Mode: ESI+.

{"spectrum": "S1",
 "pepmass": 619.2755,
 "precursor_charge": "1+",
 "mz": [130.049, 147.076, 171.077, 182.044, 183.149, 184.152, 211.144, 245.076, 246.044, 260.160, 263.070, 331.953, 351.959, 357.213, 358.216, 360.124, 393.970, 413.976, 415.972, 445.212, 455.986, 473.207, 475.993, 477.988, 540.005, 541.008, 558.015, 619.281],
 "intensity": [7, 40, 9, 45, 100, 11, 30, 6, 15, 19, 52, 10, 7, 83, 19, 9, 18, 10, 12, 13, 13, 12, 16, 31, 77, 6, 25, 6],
 "ion": ["C5H8NO3+", "C5H11N2O3+", "C7H11N2O3+", "C8H8NO4+", "C10H19N2O+", "", "C11H19N2O2+", "C13H13N2OS+", "", "", "", "", "", "", "", "C14H22N3O6S+", "", "", "", "", "", "C20H33N4O7S+ (C5H10N2O3 lost)", "", "", "", "", "", "precursor"]}
Composition C25H43N6O10S+; not identified further. This ion alone may not settle the call. Confidence 0.92. Retention 65 s.

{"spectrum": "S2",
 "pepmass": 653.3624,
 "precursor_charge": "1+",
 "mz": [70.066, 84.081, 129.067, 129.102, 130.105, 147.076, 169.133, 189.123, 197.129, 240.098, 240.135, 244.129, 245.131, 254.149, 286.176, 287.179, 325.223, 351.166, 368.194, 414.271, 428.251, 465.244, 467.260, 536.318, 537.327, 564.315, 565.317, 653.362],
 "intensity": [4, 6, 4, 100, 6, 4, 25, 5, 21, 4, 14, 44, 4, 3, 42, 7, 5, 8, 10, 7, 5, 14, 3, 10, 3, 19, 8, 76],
 "ion": ["", "C5H10N+", "", "C6H13N2O+", "", "C5H11N2O3+", "C9H17N2O+", "C8H17N2O3+", "C10H17N2O2+", "C10H14N3O4+", "C11H18N3O3+", "C10H18N3O4+", "", "", "C13H24N3O4+", "", "", "", "", "", "C19H34N5O6+", "", "", "", "", "C26H42N7O7+ (C3H7NO2 lost)", "", "precursor"]}
Ion C29H49N8O9+, likely [M+H]+ of C29H48N8O9; structure open. Likely class: Polypeptides. Confidence 0.96. Retention 70 s.
Ranked candidates for C29H48N8O9 [M+H]+: 0.14 CC(NC(=O)C(NC(=O)C1CCCN1C(=O)C(CCCCN)NC(=O)C(CCC(N)=O)NC(=O)C1CCC(=O)N1)C(C)C)C(=O)O (in silico) | 0.86 something else

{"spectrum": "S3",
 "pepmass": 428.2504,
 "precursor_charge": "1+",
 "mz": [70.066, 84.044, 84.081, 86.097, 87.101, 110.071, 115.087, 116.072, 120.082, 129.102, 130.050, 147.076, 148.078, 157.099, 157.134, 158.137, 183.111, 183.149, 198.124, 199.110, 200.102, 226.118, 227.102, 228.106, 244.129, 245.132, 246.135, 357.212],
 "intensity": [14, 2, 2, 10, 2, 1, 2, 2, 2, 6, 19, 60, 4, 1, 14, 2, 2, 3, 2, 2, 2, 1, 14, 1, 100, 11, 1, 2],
 "ion": ["C4H8N+", "", "", "C5H12N+", "", "", "", "", "", "C6H13N2O+", "C5H8NO3+", "C5H11N2O3+", "", "", "C8H17N2O+", "", "", "", "", "", "", "", "C8H13N5O3+•", "", "C10H18N3O4+ (C9H16N2O2 lost)", "", "", ""]}
Ion C19H34N5O6+, likely [M+H]+ of C19H33N5O6; structure open. Likely class: Polypeptides. Confidence 0.96. Retention 61 s.
Ranked candidates for C19H33N5O6 [M+H]+: 0.14 CCC(C)C(NC(=O)C(C)N)C(=O)N1CCCC1C(=O)NC(CCC(N)=O)C(=O)O (in silico) | 0.09 CC(C)CC(NC(=O)C(C)N)C(=O)N1CCCC1C(=O)NC(CCC(N)=O)C(=O)O (in silico) | 0.77 something else

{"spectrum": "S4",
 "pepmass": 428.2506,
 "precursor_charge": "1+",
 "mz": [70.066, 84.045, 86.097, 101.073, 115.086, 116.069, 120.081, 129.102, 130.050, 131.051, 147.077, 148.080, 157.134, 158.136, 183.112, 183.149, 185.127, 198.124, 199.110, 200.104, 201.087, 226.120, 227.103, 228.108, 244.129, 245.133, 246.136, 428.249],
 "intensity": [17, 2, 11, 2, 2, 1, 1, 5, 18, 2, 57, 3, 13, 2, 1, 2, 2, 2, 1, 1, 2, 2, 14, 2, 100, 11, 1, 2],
 "ion": ["C4H8N+", "", "C5H12N+", "", "", "", "", "C6H13N2O+", "C5H8NO3+", "", "C5H11N2O3+", "", "C8H17N2O+", "", "", "", "", "", "", "", "", "", "C10H15N2O4+", "", "C10H18N3O4+ (C9H16N2O2 lost)", "", "", "precursor"]}
Ion C19H34N5O6+, likely [M+H]+ of C19H33N5O6; structure open. Likely class: Polypeptides. Confidence 0.98. Retention 63 s.
Ranked candidates for C19H33N5O6 [M+H]+: 0.10 CCC(C)C(NC(=O)C(C)N)C(=O)N1CCCC1C(=O)NC(CCC(N)=O)C(=O)O (in silico) | 0.07 CC(C)CC(NC(=O)C(C)N)C(=O)N1CCCC1C(=O)NC(CCC(N)=O)C(=O)O (in silico) | 0.83 something else

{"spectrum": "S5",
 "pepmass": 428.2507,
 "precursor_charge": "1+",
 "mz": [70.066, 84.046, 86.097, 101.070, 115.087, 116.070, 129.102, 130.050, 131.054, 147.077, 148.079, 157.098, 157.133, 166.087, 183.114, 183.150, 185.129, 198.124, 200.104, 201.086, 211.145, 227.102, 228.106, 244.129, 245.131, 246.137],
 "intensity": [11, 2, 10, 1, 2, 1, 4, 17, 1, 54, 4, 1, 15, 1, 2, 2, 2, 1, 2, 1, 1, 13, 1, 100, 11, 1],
 "ion": ["C4H8N+", "", "C5H12N+", "", "", "", "", "C5H8NO3+", "", "C5H11N2O3+", "", "", "C8H17N2O+", "", "", "", "", "", "", "", "", "", "", "C10H18N3O4+ (C9H16N2O2 lost)", "", ""]}
Ion C19H34N5O6+, likely [M+H]+ of C19H33N5O6; structure open. Likely class: Polypeptides. Confidence 0.97. Retention 65 s.
Ranked candidates for C19H33N5O6 [M+H]+: 0.14 CCC(C)C(NC(=O)C(C)N)C(=O)N1CCCC1C(=O)NC(CCC(N)=O)C(=O)O (in silico) | 0.09 CC(C)CC(NC(=O)C(C)N)C(=O)N1CCCC1C(=O)NC(CCC(N)=O)C(=O)O (in silico) | 0.77 something else

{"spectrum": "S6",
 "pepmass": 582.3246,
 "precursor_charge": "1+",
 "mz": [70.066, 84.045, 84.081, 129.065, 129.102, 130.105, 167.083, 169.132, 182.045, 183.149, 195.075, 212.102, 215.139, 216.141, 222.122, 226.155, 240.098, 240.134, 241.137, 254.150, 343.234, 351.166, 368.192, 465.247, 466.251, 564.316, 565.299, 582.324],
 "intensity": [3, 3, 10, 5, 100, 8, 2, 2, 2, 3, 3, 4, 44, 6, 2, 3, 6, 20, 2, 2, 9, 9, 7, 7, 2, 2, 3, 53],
 "ion": ["", "", "C5H10N+", "", "C6H13N2O+", "", "", "", "", "", "", "", "C10H19N2O3+", "", "", "", "C10H14N3O4+", "C11H18N3O3+", "", "", "C16H31N4O4+", "", "C16H26N5O5+", "", "", "", "", "precursor"]}
Ion C26H44N7O8+, likely [M+H]+ of C26H43N7O8; structure open. Likely class: Polypeptides. Confidence 0.97. Retention 56 s.

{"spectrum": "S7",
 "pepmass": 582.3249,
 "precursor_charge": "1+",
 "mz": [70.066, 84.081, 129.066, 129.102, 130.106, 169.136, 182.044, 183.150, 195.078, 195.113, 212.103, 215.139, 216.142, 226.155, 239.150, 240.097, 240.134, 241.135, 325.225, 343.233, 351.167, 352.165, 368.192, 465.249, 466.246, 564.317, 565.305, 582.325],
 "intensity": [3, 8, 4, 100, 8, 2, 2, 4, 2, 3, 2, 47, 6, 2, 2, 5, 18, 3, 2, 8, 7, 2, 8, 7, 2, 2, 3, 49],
 "ion": ["", "C5H10N+", "C5H9N2O2+", "C6H13N2O+", "", "", "", "C10H19N2O+", "", "", "", "C10H19N2O3+", "", "", "", "", "C11H18N3O3+", "", "", "", "C16H23N4O5+", "", "C16H26N5O5+", "", "", "", "", "precursor"]}
Ion C26H44N7O8+, likely [M+H]+ of C26H43N7O8; structure open. Likely class: Polypeptides. Confidence 0.98. Retention 57 s.

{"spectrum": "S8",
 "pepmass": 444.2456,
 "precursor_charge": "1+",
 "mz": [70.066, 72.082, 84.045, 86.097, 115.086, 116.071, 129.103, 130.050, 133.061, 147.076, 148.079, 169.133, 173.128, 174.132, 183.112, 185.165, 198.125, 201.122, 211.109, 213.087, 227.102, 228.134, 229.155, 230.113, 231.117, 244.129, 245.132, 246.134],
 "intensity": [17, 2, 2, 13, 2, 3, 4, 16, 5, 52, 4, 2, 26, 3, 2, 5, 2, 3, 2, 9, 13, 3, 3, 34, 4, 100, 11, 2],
 "ion": ["C4H8N+", "", "", "C5H12N+", "", "", "C6H13N2O+", "C5H8NO3+", "C4H9N2O3+", "C5H11N2O3+", "", "", "C8H17N2O2+", "", "", "C10H21N2O+", "", "", "", "C9H13N2O4+", "C10H15N2O4+", "", "", "C9H16N3O4+", "", "C10H18N3O4+", "", ""]}
Ion C19H34N5O7+, likely [M+H]+ of C19H33N5O7; structure open. Confidence 0.97. Retention 57 s.
Ranked candidates for C19H33N5O7 [M+H]+: 0.13 CCC(C)C(NC(=O)C(N)CO)C(=O)N1CCCC1C(=O)NC(CCC(N)=O)C(=O)O (in silico) | 0.06 CC(C)CC(NC(=O)C(N)CO)C(=O)N1CCCC1C(=O)NC(CCC(N)=O)C(=O)O (in silico) | 0.81 something else

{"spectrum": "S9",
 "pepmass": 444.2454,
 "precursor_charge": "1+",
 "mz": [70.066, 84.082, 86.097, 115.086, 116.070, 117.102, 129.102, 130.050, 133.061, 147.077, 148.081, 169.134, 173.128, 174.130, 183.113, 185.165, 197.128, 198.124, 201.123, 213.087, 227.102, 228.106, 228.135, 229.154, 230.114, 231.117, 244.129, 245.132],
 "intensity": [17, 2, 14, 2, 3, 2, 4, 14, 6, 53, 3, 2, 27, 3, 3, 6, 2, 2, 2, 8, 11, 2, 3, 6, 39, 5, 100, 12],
 "ion": ["C4H8N+", "", "C5H12N+", "", "", "", "", "C5H8NO3+", "C4H9N2O3+", "C5H11N2O3+", "", "", "C8H17N2O2+", "", "", "C10H21N2O+", "", "", "", "C9H13N2O4+", "C10H15N2O4+", "", "", "C11H21N2O3+", "C9H16N3O4+", "", "C10H18N3O4+", ""]}
Ion C19H34N5O7+, likely [M+H]+ of C19H33N5O7; structure open. Confidence 0.94. Retention 55 s.
Ranked candidates for C19H33N5O7 [M+H]+: 0.09 CCC(C)C(NC(=O)C(N)CO)C(=O)N1CCCC1C(=O)NC(CCC(N)=O)C(=O)O (in silico) | 0.06 CC(C)CC(NC(=O)C(N)CO)C(=O)N1CCCC1C(=O)NC(CCC(N)=O)C(=O)O (in silico) | 0.85 something else

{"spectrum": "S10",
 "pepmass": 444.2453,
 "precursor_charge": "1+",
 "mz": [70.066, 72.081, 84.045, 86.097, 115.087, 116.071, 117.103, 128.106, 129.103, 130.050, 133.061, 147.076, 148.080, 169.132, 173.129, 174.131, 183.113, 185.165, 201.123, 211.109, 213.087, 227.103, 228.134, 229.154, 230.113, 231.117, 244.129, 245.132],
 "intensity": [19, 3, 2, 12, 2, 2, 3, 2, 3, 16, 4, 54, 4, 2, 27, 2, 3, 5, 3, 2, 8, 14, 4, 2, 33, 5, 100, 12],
 "ion": ["C4H8N+", "", "", "C5H12N+", "", "", "", "", "", "C5H8NO3+", "", "C5H11N2O3+", "", "", "C8H17N2O2+", "", "", "C10H21N2O+", "", "", "C9H13N2O4+", "C10H15N2O4+", "", "", "C9H16N3O4+", "", "C10H18N3O4+", ""]}
Ion C19H34N5O7+, likely [M+H]+ of C19H33N5O7; structure open. Confidence 0.94. Retention 60 s.
Ranked candidates for C19H33N5O7 [M+H]+: 0.09 CCC(C)C(NC(=O)C(N)CO)C(=O)N1CCCC1C(=O)NC(CCC(N)=O)C(=O)O (in silico) | 0.06 CC(C)CC(NC(=O)C(N)CO)C(=O)N1CCCC1C(=O)NC(CCC(N)=O)C(=O)O (in silico) | 0.85 something else

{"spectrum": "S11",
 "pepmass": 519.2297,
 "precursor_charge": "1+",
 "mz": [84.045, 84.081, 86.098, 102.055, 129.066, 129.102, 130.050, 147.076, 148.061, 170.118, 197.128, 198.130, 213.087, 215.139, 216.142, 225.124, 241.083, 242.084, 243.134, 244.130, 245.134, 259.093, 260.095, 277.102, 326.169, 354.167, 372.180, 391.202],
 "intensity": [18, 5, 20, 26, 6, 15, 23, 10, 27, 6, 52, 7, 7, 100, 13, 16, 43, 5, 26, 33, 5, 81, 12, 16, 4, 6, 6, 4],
 "ion": ["C4H6NO+", "C5H10N+", "C5H12N+", "C4H8NO2+", "C5H9N2O2+", "C6H13N2O+", "C5H8NO3+", "C5H11N2O3+", "C5H10NO4+", "C9H16NO2+", "C10H17N2O2+", "", "C9H13N2O4+", "C10H19N2O3+", "", "C11H17N2O3+", "C10H13N2O5+", "", "C11H19N2O4+", "C10H18N3O4+", "", "C10H15N2O6+", "", "C10H17N2O7+", "", "C16H24N3O6+ (C5H11NO5 lost)", "", ""]}
Ion C21H35N4O11+, likely [M+H]+ of C21H34N4O11; structure open. Likely class: Polypeptides. Confidence 0.97. Retention 59 s.
Ranked candidates for C21H34N4O11 [M+H]+: 0.10 CC(C)CC(NC(=O)C(N)CCC(=O)O)C(=O)NC(CCC(=O)O)C(=O)NC(CCC(=O)O)C(=O)O (in silico) | 0.03 CCC(C)C(NC(=O)C(N)CCC(=O)O)C(=O)NC(CCC(=O)O)C(=O)NC(CCC(=O)O)C(=O)O (in silico) | 0.87 something else

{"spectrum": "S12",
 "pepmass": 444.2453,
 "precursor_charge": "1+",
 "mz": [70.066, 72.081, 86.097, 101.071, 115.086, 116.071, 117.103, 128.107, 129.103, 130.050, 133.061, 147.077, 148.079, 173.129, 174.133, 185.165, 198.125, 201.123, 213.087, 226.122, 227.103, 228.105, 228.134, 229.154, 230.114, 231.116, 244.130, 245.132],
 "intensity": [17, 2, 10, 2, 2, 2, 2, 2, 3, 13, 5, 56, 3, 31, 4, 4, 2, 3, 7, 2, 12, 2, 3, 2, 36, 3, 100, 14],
 "ion": ["C4H8N+", "", "C5H12N+", "", "", "", "", "", "", "C5H8NO3+", "C4H9N2O3+", "C5H11N2O3+", "", "C8H17N2O2+", "", "", "", "", "C9H13N2O4+", "", "C10H15N2O4+", "", "", "", "C9H16N3O4+", "", "C10H18N3O4+", ""]}
Ion C19H34N5O7+, likely [M+H]+ of C19H33N5O7; structure open. Confidence 0.97. Retention 58 s.
Ranked candidates for C19H33N5O7 [M+H]+: 0.13 CCC(C)C(NC(=O)C(N)CO)C(=O)N1CCCC1C(=O)NC(CCC(N)=O)C(=O)O (in silico) | 0.06 CC(C)CC(NC(=O)C(N)CO)C(=O)N1CCCC1C(=O)NC(CCC(N)=O)C(=O)O (in silico) | 0.81 something else

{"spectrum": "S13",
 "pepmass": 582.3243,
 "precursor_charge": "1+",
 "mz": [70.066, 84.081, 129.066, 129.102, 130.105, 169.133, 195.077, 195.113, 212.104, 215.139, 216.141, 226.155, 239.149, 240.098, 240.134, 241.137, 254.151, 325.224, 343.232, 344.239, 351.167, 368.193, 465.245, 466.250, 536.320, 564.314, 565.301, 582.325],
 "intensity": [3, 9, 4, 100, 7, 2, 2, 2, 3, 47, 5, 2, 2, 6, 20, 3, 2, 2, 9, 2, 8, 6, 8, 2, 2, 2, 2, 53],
 "ion": ["", "C5H10N+", "C5H9N2O2+", "C6H13N2O+", "", "", "", "", "", "C10H19N2O3+", "", "", "", "C10H14N3O4+", "C11H18N3O3+", "", "", "", "C11H31N6O6+", "", "C16H23N4O5+", "C16H26N5O5+", "C21H33N6O6+ (C5H11NO2 lost)", "", "", "", "", "precursor"]}
Ion C26H44N7O8+, likely [M+H]+ of C26H43N7O8; structure open. Likely class: Polypeptides. Confidence 0.98. Retention 60 s.

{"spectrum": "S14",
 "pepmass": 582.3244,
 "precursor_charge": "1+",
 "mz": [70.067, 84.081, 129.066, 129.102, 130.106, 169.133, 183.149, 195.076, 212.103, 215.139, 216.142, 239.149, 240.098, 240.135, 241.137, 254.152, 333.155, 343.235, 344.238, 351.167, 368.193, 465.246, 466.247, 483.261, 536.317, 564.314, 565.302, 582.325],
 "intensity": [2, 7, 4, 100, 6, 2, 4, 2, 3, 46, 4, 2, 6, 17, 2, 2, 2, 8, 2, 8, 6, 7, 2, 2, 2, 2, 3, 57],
 "ion": ["", "C5H10N+", "", "C6H13N2O+", "", "", "", "", "", "C10H19N2O3+", "", "", "C10H14N3O4+", "C11H18N3O3+", "", "", "", "C16H31N4O4+", "", "C16H23N4O5+", "C16H26N5O5+", "C21H33N6O6+ (C5H11NO2 lost)", "", "", "", "", "", "precursor"]}
Ion C26H44N7O8+, likely [M+H]+ of C26H43N7O8; structure open. Likely class: Polypeptides. Confidence 0.98. Retention 58 s.

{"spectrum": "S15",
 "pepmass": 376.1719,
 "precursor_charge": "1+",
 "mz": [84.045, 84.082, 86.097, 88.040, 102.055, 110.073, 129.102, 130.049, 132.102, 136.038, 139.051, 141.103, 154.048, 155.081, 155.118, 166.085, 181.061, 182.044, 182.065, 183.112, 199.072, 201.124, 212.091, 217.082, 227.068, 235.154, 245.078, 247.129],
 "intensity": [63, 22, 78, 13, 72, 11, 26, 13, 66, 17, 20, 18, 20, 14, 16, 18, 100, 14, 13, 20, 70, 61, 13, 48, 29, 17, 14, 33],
 "ion": ["C4H6NO+", "", "C5H12N+", "C3H6NO2+", "C4H8NO2+", "", "C6H13N2O+", "", "C6H14NO2+", "", "C6H7N2O2+", "C7H13N2O+", "", "C7H11N2O2+", "C8H15N2O+", "", "C8H9N2O3+ (C7H17NO5 lost)", "", "", "", "C8H11N2O4+ (C7H15NO4 lost)", "C9H17N2O3+ (C6H9NO5 lost)", "", "C8H13N2O5+ (C7H13NO3 lost)", "C9H11N2O5+ (C6H15NO3 lost)", "C11H23O5+ (C4H3N3O3 lost)", "C9H13N2O6+ (C6H13NO2 lost)", "C10H19N2O5+ (C5H7NO3 lost)"]}
Ion C15H26N3O8+, likely [M+H]+ of C15H25N3O8; structure open. Likely class: Polypeptides. Confidence 0.97. Retention 62 s.
Ranked candidates for C15H25N3O8 [M+H]+: 0.18 Glu-Asp-Leu, CC(C)CC(NC(=O)C(CC(=O)O)NC(=O)C(N)CCC(=O)O)C(=O)O | 0.08 Glu-Asp-Ile, CCC(C)C(NC(=O)C(CC(=O)O)NC(=O)C(N)CCC(=O)O)C(=O)O | 0.74 something else

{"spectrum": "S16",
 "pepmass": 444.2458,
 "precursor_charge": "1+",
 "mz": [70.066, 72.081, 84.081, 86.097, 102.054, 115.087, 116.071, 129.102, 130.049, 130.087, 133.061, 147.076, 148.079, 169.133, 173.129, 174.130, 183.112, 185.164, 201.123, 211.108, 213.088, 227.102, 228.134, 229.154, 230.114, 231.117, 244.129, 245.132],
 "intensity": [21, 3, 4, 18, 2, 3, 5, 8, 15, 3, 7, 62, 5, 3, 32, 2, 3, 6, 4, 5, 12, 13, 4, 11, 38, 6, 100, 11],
 "ion": ["C4H8N+", "", "C5H10N+", "C5H12N+", "", "", "C5H10NO2+", "C6H13N2O+", "C5H8NO3+", "", "C4H9N2O3+", "C5H11N2O3+", "", "", "C8H17N2O2+", "", "", "C10H21N2O+", "", "C10H15N2O3+", "C9H13N2O4+", "C10H15N2O4+", "", "C11H21N2O3+", "C9H16N3O4+", "", "C10H18N3O4+", ""]}
Ion C19H34N5O7+, likely [M+H]+ of C19H33N5O7; structure open. Confidence 0.93. Retention 53 s.
Ranked candidates for C19H33N5O7 [M+H]+: 0.09 CCC(C)C(NC(=O)C(N)CO)C(=O)N1CCCC1C(=O)NC(CCC(N)=O)C(=O)O (in silico) | 0.06 CC(C)CC(NC(=O)C(N)CO)C(=O)N1CCCC1C(=O)NC(CCC(N)=O)C(=O)O (in silico) | 0.85 something else

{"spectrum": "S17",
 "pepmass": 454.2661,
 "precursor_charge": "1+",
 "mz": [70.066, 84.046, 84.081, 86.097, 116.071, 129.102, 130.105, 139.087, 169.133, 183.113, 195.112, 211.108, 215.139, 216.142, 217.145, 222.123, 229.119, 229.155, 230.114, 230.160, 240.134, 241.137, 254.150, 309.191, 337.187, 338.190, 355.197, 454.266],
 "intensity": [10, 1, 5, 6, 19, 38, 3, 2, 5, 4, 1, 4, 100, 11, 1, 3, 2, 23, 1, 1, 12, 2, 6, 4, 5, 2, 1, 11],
 "ion": ["", "", "C5H10N+", "C5H12N+", "C5H10NO2+", "C6H13N2O+", "", "", "C9H17N2O+", "", "", "", "C10H19N2O3+", "", "", "", "", "C11H21N2O3+", "", "", "C11H18N3O3+", "", "C12H20N3O3+", "", "C16H25N4O4+ (C5H11NO2 lost)", "", "", "precursor"]}
Ion C21H36N5O6+, likely [M+H]+ of C21H35N5O6; structure open. Confidence 0.95. Retention 60 s.
Ranked candidates for C21H35N5O6 [M+H]+: 0.22 CC(C)C(NC(=O)C1CCCN1C(=O)C(CCCCN)NC(=O)C1CCC(=O)N1)C(=O)O (in silico) | 0.78 something else

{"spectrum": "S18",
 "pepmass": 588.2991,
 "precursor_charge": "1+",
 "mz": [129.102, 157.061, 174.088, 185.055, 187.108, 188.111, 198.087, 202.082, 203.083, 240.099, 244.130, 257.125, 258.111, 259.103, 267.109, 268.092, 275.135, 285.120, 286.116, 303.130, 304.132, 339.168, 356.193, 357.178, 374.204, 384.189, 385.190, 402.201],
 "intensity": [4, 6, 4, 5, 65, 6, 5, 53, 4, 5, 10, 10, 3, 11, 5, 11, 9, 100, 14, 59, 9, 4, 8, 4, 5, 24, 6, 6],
 "ion": ["C6H13N2O+", "C6H9N2O3+", "C6H12N3O3+", "", "C8H15N2O3+", "", "C8H12N3O3+", "C7H12N3O4+", "", "", "C10H18N3O4+", "", "", "", "", "", "C10H19N4O5+", "", "C10H16N5O5+", "", "", "C15H23N4O5+", "", "", "", "C16H26N5O6+", "", ""]}
Ion C24H42N7O10+, likely [M+H]+ of C24H41N7O10; structure open. Confidence 0.96. Retention 72 s.

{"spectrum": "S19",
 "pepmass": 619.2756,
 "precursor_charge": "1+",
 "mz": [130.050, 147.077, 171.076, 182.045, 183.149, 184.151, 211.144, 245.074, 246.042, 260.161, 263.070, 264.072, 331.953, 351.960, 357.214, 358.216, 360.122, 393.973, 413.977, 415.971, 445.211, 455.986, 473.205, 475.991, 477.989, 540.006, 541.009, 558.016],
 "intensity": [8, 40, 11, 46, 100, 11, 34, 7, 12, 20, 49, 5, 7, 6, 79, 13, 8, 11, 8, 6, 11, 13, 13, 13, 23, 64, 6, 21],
 "ion": ["C5H8NO3+", "C5H11N2O3+", "C7H11N2O3+", "C8H8NO4+", "C10H19N2O+", "", "C11H19N2O2+", "", "", "C11H22N3O4+", "", "", "", "", "", "", "C14H22N3O6S+", "", "", "", "", "", "", "", "", "", "", ""]}
Composition C25H43N6O10S+; not identified further. This ion alone may not settle the call. Confidence 0.92. Retention 67 s.

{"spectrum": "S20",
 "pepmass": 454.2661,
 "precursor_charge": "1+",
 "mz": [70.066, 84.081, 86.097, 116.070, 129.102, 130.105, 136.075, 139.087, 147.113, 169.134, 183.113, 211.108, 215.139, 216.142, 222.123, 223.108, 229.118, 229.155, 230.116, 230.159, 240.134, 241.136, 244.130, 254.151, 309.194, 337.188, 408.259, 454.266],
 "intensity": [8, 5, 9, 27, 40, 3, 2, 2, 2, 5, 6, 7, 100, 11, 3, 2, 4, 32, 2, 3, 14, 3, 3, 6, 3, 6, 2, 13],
 "ion": ["C4H8N+", "C5H10N+", "C5H12N+", "C5H10NO2+", "C6H13N2O+", "", "", "", "", "C9H17N2O+", "C9H15N2O2+", "C10H15N2O3+", "C10H19N2O3+", "", "", "", "", "C11H21N2O3+", "", "", "C11H18N3O3+", "", "", "C12H20N3O3+", "", "C16H25N4O4+ (C5H11NO2 lost)", "", "precursor"]}
Ion C21H36N5O6+, likely [M+H]+ of C21H35N5O6; structure open. Likely class: Polypeptides. Confidence 0.93. Retention 62 s.
Ranked candidates for C21H35N5O6 [M+H]+: 0.22 CC(C)C(NC(=O)C1CCCN1C(=O)C(CCCCN)NC(=O)C1CCC(=O)N1)C(=O)O (in silico) | 0.78 something else

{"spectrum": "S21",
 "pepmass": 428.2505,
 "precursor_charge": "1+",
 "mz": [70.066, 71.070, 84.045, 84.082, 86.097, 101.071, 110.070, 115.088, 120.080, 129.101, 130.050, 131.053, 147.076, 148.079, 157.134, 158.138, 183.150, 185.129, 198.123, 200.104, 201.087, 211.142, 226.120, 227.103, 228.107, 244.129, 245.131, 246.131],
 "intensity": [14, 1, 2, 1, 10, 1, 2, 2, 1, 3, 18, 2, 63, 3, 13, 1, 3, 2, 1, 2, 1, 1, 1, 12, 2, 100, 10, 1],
 "ion": ["C4H8N+", "", "", "", "C5H12N+", "", "", "", "", "", "C5H8NO3+", "", "C5H11N2O3+", "", "C8H17N2O+", "", "", "", "", "", "", "", "", "C10H15N2O4+", "", "C10H18N3O4+ (C9H16N2O2 lost)", "", ""]}
Ion C19H34N5O6+, likely [M+H]+ of C19H33N5O6; structure open. Likely class: Polypeptides. Confidence 0.98. Retention 66 s.
Ranked candidates for C19H33N5O6 [M+H]+: 0.10 CCC(C)C(NC(=O)C(C)N)C(=O)N1CCCC1C(=O)NC(CCC(N)=O)C(=O)O (in silico) | 0.07 CC(C)CC(NC(=O)C(C)N)C(=O)N1CCCC1C(=O)NC(CCC(N)=O)C(=O)O (in silico) | 0.83 something else

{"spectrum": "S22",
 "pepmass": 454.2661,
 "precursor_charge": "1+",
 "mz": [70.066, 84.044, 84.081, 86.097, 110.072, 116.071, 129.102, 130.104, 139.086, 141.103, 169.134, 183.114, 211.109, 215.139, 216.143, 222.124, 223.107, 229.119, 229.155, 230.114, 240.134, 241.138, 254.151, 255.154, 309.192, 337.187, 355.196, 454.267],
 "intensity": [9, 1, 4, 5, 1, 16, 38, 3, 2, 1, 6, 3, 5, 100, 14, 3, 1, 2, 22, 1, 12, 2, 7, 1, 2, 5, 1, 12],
 "ion": ["C4H8N+", "", "", "C5H12N+", "", "C5H10NO2+", "C6H13N2O+", "", "", "", "C9H17N2O+", "", "C10H15N2O3+", "C10H19N2O3+", "", "", "", "", "C11H21N2O3+", "", "C11H18N3O3+", "", "C12H20N3O3+", "", "", "C16H25N4O4+ (C5H11NO2 lost)", "", "precursor"]}
Ion C21H36N5O6+, likely [M+H]+ of C21H35N5O6; structure open. Confidence 0.95. Retention 59 s.
Ranked candidates for C21H35N5O6 [M+H]+: 0.22 CC(C)C(NC(=O)C1CCCN1C(=O)C(CCCCN)NC(=O)C1CCC(=O)N1)C(=O)O (in silico) | 0.78 something else

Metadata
Species: Escherichia coli
Mass spectrometer: impact HD
This injection: extract: methanol-water (4:1); genotype: carries pCap05 vector with Akkermansia BGC; strain: BL21
Title: Akkermansia muciniphila BGC cloned vector
